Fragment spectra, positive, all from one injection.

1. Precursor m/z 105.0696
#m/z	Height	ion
53.039	10	C4H5+
56.965	2
59.069	2
60.081	2
61.084	3
77.038	4	C6H5+
79.054	33	C6H7+
95.049	12
103.054	26
105.070	100	C8H9+ (precursor)
Composition C8H9+; not identified further. Estimated probability 0.94. tR 7.2 min.

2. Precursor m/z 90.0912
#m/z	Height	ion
56.965	38
70.013	3
70.065	7
72.081	100	C4H10N+
79.018	5
90.091	48	C4H12NO+ (precursor)
Likely formula C4H11NO ([M+H]+, ion C4H12NO+). Likely class: Organonitrogen compounds. Estimated probability 1.00. tR 7.4 min.
Structure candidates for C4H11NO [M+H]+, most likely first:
Dimethylethanolamine, CN(C)CCO 50%
something else 50%

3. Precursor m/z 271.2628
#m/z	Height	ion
55.054	35	C4H7+
57.070	64	C4H9+
67.054	27	C5H7+
69.070	53	C5H9+
71.086	25	C5H11+
81.070	44	C6H9+
95.085	46	C7H11+
109.101	29	C8H13+
155.974	25
271.263	100	C17H35O2+ (precursor)
Likely formula C17H34O2 ([M+H]+, ion C17H35O2+). Likely class: Fatty Acyls. Estimated probability 0.98. tR 7.4 min.

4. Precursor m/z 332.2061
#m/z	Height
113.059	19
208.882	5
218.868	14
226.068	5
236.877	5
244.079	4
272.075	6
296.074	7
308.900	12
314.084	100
Unassigned. tR 7.4 min.

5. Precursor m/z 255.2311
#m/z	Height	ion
55.054	88	C4H7+
57.070	100	C4H9+
67.054	60	C5H7+
69.070	97	C5H9+
71.085	52	C5H11+
81.070	84	C6H9+
83.085	86	C6H11+
93.070	50	C7H9+
95.085	77	C7H11+
219.211	51	C16H27+
Composition C16H31O2+; not identified further. Estimated probability 1.00. tR 7.4 min.

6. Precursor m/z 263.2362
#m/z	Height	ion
55.054	18	C4H7+
67.054	49	C5H7+
81.070	65	C6H9+
91.054	23	C7H7+
93.070	26	C7H9+
95.085	69	C7H11+
109.101	36	C8H13+
119.085	19	C9H11+
245.225	44	C18H29+
263.237	100	C18H31O+ (precursor)
Composition C18H31O+; not identified further. Likely class: Fatty Acyls. Estimated probability 1.00. tR 7.5 min.

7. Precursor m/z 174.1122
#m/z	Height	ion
72.081	12	C4H10N+
84.044	14	C4H6NO+
86.096	100	C5H12N+
90.903	14
128.070	12	C6H10NO2+
128.107	57	C7H14NO+
128.143	14
132.102	21	C6H14NO2+
133.007	30
146.060	40
Likely formula C8H15NO3 ([M+H]+, ion C8H16NO3+). Estimated probability 0.97. tR 7.5 min.
Structure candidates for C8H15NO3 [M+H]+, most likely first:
N-acetyl-l-leucine, CC(=O)NC(CC(C)C)C(=O)O 42%
N-Acetyl-allo-isoleucine, CCC(C)C(NC(C)=O)C(=O)O 25%
N-acetyl-d-norleucine, CCCCC(NC(C)=O)C(=O)O 5%
something else 28%

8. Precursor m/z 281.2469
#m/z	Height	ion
55.054	71	C4H7+
67.054	43	C5H7+
69.070	100	C5H9+
81.070	61	C6H9+
83.085	72	C6H11+
95.085	67	C7H11+
97.101	54	C7H13+
109.101	37	C8H13+
245.226	45	C18H29+
263.236	44	C18H31O+
Composition C18H33O2+; not identified further. Likely class: Fatty Acyls. Estimated probability 1.00. tR 7.5 min.

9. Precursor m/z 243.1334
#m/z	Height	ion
81.070	32	C6H9+
84.044	83	C4H6NO+
84.081	24	C5H10N+
86.096	100	C5H12N+
95.085	36	C7H11+
104.107	69	C5H14NO+
127.050	30	C5H7N2O2+
132.102	28	C6H14NO2+
197.128	52	C10H17N2O2+
243.135	23	C11H19N2O4+ (precursor)
Likely formula C11H18N2O4 ([M+H]+, ion C11H19N2O4+). Estimated probability 0.82. tR 7.5 min.
Structure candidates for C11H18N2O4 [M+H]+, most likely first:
CC(C)CC1NC(=O)C(CCC(=O)O)NC1=O 10%
Pyroglutamylleucine, CC(C)CC(NC(=O)C1CCC(=O)N1)C(=O)O 8%
PyroglutamylIsoleucine, CCC(C)C(NC(=O)C1CCC(=O)N1)C(=O)O 4%
something else 78%

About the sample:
Organism: Mus musculus
MS platform: Q Exactive
Study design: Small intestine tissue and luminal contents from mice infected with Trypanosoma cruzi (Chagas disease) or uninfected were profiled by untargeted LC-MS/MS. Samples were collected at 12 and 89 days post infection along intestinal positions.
Treatment: uninfected control
Distance from anus: 25 cm
Time: 89 days post infection
Setting: jejunum
Health: healthy
Method: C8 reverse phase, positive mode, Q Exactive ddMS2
Material: small intestine tissue
Study: Mice GIMap Small-Intestine Positive
Repository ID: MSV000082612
